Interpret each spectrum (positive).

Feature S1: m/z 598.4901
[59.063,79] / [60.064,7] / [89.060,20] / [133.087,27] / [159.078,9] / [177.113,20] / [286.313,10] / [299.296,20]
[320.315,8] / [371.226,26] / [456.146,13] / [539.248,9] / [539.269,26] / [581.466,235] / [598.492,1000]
C31H68NO9+; most likely C31H64O9 as [M+NH4]+. No structure assigned. Likely class: Organooxygen compounds. Elutes at 3.0 min.
Candidates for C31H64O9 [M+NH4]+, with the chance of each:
  CCCCCCCCCCCCCCCOCCOCCOCCOCCOCCOCCOCCOCCO: 0.49
  CC(C)CCCC(C)CCCC(C)CCOCCOCCOCCOCCOCCOCCOCCOCCO: 0.05
  something else: 0.46
Assigned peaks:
  286.313 C18H40NO+
  299.296 C19H39O2+
  371.226 C16H35O9+
  581.466 C31H65O9+ loss of NH3
  598.492 precursor

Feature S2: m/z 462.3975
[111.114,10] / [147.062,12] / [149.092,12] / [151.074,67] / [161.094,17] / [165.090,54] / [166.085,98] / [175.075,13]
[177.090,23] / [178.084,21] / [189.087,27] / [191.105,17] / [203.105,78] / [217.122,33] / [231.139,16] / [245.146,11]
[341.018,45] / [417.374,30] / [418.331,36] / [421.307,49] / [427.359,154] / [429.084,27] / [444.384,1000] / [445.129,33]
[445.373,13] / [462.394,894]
Tentative composition C29H52NO3+. Elutes at 4.1 min.
Assigned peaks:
  165.090 C10H13O2+
  166.085 C9H12NO2+
  203.105 C13H15O2+
  427.359 C29H47O2+ loss of H2O + NH3
  444.384 C29H50NO2+ loss of H2O
  462.394 precursor

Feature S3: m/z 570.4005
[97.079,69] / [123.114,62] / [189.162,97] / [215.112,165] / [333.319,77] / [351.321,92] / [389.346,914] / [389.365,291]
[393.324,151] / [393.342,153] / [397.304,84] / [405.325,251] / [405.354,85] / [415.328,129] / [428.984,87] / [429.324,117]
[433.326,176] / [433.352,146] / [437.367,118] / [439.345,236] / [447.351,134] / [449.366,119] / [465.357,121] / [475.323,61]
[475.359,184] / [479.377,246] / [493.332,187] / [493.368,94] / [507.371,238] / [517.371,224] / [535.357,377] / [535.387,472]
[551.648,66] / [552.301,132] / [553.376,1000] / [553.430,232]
Formula C30H53N5O4 ([M+Na]+), rings plus double bonds: 7. No structure assigned. Elutes at 4.6 min.
Assigned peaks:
  215.112 C6H16N4NaO3+
  351.321 C21H44NaO2+
  389.346 C20H45N4O3+
  393.342 C19H45N4O4+
  405.354 C22H46N4NaO+
  433.326 C25H46NaO4+
  437.367 C28H45N4+
  439.345 C27H43N4O+
  447.351 C29H43N4+
  475.323 C24H44N4NaO4+ loss of C6H9N
  475.359 C25H48N4NaO3+ loss of C5H5NO
  479.377 C30H47N4O+ loss of H6NNaO3
  507.371 C29H48N4NaO2+ loss of CH5NO2
  553.376 C30H50N4NaO4+ loss of NH3

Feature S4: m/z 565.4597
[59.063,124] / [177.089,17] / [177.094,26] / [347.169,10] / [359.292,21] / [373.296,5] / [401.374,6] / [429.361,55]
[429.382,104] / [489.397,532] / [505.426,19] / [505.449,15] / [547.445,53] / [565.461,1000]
Ion C33H61N2O5+; neutral C33H60N2O5, RDBE 5; structure open. Elutes at 5.7 min.
Assigned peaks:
  429.382 C28H49N2O+
  489.397 C31H53O4+ loss of C2H8N2O
  547.445 C33H59N2O4+ loss of H2O
  565.461 precursor

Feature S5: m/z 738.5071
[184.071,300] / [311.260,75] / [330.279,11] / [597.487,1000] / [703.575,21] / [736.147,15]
Composition C41H73NO8P+; not identified further. Likely class: Glycerophospholipids. Elutes at 5.9 min.
Assigned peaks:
  311.260 C19H35O3+
  597.487 C39H65O4+

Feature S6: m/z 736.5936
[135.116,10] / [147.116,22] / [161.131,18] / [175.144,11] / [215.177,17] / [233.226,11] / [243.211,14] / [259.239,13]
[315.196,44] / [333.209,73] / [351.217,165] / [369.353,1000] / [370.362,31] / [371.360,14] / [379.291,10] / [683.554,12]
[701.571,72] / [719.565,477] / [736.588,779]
C47H78NO5+; most likely C47H74O5 as [M+NH4]+. No structure assigned. Elutes at 8.1 min.
Assigned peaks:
  315.196 C20H27O3+
  351.217 C20H31O5+
  369.353 C27H45+
  719.565 C47H75O5+ loss of NH3
  736.588 precursor

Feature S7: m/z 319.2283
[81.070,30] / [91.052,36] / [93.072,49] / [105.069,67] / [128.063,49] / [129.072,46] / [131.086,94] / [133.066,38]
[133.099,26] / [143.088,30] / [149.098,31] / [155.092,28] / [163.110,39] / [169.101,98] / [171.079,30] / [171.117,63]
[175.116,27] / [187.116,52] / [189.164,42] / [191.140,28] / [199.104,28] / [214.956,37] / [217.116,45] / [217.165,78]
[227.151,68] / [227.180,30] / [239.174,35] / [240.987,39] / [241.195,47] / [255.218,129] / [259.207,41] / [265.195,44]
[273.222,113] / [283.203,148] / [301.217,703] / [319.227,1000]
Composition C20H31O3+; not identified further. Elutes at 8.6 min.
Assigned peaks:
  81.070 C6H9+
  105.069 C8H9+
  131.086 C10H11+
  133.066 C9H9O+
  169.101 C13H13+
  171.117 C13H15+
  189.164 C14H21+
  227.180 C17H23+ loss of C3H8O3
  241.195 C18H25+ loss of C2H6O3
  259.207 C18H27O+ loss of C2H4O2
  265.195 C20H25+ loss of 3 H2O
  273.222 C19H29O+ loss of CH2O2
  301.217 C20H29O2+ loss of H2O
  319.227 precursor

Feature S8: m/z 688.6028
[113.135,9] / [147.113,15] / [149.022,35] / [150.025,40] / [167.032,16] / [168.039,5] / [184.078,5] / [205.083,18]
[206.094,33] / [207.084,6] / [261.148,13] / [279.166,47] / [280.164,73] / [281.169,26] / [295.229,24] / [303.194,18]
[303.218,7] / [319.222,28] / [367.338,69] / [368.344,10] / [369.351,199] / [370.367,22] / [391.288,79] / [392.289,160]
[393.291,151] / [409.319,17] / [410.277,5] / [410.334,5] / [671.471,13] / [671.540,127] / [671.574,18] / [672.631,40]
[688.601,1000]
The ion is best explained as C47H78NO2+. Elutes at 9.0 min.
Assigned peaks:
  367.338 C27H43+
  369.351 C27H45+
  370.367 C23H48NO2+
  671.574 C47H75O2+ loss of NH3
  688.601 precursor

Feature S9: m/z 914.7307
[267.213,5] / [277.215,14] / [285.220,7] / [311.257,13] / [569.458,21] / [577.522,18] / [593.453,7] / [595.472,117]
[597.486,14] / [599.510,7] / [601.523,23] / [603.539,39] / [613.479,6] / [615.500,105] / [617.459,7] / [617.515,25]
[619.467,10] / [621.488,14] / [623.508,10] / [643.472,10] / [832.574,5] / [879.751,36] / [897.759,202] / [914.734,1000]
triacylglycerol; TG 56:11; C59H92O6; [M+NH4]+. Sum composition; the individual chains are not resolved. Elutes at 9.5 min.
Assigned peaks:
  277.215 C18H29O2+
  311.257 C19H35O3+
  569.458 C37H61O4+
  595.472 C39H63O4+
  597.486 C39H65O4+
  615.500 C39H67O5+
  617.515 C39H69O5+
  621.488 C41H65O4+
  643.472 C43H63O4+
  914.734 precursor

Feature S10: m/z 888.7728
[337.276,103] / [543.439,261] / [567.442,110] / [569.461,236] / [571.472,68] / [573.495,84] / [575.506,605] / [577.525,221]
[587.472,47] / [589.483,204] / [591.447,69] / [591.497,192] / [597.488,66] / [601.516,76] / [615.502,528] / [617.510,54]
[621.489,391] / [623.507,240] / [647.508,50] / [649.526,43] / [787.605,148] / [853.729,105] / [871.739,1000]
Composition C55H102NO7+; not identified further. Elutes at 9.6 min.
Assigned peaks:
  543.439 C35H59O4+
  571.472 C37H63O4+
  575.506 C37H67O4+
  589.483 C37H65O5+
  591.497 C37H67O5+
  601.516 C39H69O4+
  615.502 C39H67O5+
  617.510 C39H69O5+
  853.729 C55H97O6+ loss of H2O + NH3
  871.739 C55H99O7+ loss of NH3

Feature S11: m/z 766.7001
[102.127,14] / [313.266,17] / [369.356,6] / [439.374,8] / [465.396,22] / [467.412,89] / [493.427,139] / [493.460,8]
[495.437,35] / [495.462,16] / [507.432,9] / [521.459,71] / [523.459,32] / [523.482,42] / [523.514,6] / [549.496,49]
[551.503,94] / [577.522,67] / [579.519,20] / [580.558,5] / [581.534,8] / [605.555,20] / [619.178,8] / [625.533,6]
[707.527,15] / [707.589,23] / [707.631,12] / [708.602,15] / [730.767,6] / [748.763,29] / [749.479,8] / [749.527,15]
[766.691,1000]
Composition C47H92NO6+; not identified further. Likely class: Glycerolipids. Elutes at 9.9 min.
Assigned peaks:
  465.396 C29H53O4+
  467.412 C29H55O4+
  493.427 C31H57O4+
  493.460 C32H61O3+
  495.437 C31H59O4+
  521.459 C33H61O4+
  551.503 C35H67O4+
  577.522 C37H69O4+
  605.555 C39H73O4+
  766.691 precursor

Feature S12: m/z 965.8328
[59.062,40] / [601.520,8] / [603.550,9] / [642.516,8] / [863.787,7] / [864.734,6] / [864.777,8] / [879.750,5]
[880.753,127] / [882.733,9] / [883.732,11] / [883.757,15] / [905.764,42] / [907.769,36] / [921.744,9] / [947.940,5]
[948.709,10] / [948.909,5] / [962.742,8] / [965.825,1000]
Composition C61H109N2O6+; not identified further. Another ion of the same compound would help confirm this. Elutes at 10.5 min.
Assigned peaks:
  864.777 C57H102NO4+
  880.753 C60H98NO3+ loss of CH11NO3
  907.769 C59H103O6+ loss of C2H6N2
  965.825 precursor

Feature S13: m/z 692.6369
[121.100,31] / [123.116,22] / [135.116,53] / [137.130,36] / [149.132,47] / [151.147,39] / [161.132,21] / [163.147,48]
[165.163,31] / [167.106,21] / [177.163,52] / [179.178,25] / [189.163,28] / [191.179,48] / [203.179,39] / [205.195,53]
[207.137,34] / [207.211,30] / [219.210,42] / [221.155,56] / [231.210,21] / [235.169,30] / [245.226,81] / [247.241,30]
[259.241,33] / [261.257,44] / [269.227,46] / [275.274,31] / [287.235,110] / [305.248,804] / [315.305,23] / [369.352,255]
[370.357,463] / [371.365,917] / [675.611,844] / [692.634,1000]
C47H82NO2+; most likely C47H78O2 as [M+NH4]+. No structure assigned. Elutes at 10.7 min.
Candidates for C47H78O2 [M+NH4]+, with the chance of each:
  CCCCCC=CCC=CCC=CCC=CCCCC(=O)OC1CCC2(C)C(CCC3C2CCC2(C)C(C(C)CCCC(C)C)CCC32)C1: 0.44
  CCCCCC=CCC=CCC=CCC=CCCCC(=O)OC1CCCC2CCC3C4CCC(C(C)CCCC(C)C)C4(C)CCC3C21C: 0.04
  CCCCCC=CCC=CCC=CCC=CCCCC(=O)OCC(C)CCCC(C)C1CCC2C3CCC4CCCCC4(C)C3CCC12C: 0.04
  something else: 0.48
Assigned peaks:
  135.116 C10H15+
  149.132 C11H17+
  151.147 C11H19+
  163.147 C12H19+
  177.163 C13H21+
  191.179 C14H23+
  203.179 C15H23+
  205.195 C15H25+
  219.210 C16H27+
  221.155 C14H21O2+
  245.226 C18H29+
  261.257 C19H33+
  269.227 C20H29+
  287.235 C20H31O+
  305.248 C20H33O2+
  369.352 C27H45+
  371.365 C27H47+
  675.611 C47H79O2+ loss of NH3
  692.634 precursor

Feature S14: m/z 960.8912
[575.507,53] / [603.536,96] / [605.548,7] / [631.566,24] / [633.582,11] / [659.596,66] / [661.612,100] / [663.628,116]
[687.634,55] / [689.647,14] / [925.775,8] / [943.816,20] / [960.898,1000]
Tentative composition C61H118NO6+. Elutes at 11.4 min.
Assigned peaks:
  575.507 C37H67O4+
  603.536 C39H71O4+
  605.548 C39H73O4+
  631.566 C41H75O4+
  633.582 C41H77O4+
  659.596 C43H79O4+
  661.612 C43H81O4+
  663.628 C43H83O4+
  687.634 C45H83O4+
  689.647 C45H85O4+
  960.898 precursor

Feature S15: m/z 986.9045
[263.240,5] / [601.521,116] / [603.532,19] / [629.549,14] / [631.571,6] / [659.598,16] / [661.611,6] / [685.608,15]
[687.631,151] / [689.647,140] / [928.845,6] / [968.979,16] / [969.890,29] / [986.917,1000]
Tentative composition C63H120NO6+. Elutes at 11.4 min.
Assigned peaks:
  601.521 C39H69O4+
  603.532 C39H71O4+
  629.549 C41H73O4+
  659.598 C43H79O4+
  685.608 C45H81O4+
  687.631 C45H83O4+
  689.647 C45H85O4+
  969.890 C63H117O6+ loss of NH3
  986.917 precursor

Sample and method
Sample origin: Mus musculus
Sample metadata: material: plasma; strain: C57BL/6; treatment: high-fat diet; time: 24 weeks of age
Project: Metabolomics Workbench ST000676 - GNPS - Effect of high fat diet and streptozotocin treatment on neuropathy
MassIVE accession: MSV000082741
